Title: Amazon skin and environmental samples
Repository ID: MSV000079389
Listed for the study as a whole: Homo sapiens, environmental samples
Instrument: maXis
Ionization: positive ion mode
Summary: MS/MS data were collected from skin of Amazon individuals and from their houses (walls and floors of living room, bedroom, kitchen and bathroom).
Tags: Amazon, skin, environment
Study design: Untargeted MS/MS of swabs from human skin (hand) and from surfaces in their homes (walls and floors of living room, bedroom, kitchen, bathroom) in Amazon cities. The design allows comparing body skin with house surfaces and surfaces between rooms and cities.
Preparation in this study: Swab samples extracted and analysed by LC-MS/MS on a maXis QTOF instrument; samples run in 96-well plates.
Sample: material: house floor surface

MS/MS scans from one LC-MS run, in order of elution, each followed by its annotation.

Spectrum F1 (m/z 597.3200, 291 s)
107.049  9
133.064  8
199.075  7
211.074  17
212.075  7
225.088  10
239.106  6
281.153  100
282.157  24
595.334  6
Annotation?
Fragments: 281.153 C19H21O2+, 239.106 C16H15O2+, 199.075 C13H11O2+, 133.064 C9H9O+, 107.049 C7H7O+. Ion formula C38H45O6+; adduct and structure open.

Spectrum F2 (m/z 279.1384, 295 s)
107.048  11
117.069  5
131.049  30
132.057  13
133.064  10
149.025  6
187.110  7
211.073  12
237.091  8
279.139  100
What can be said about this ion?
Ion formula C19H19O2+; adduct and structure open.

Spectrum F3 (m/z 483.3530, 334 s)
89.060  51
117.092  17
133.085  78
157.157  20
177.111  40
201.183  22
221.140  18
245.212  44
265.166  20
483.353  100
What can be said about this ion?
C24H51O9+; most likely C24H50O9 as [M+H]+. No structure assigned.
Structure candidates for C24H50O9 [M+H]+, most likely first: CCCCCCCCOCCOCCOCCOCCOCCOCCOCCOCCO: 26%; none of these: 74%
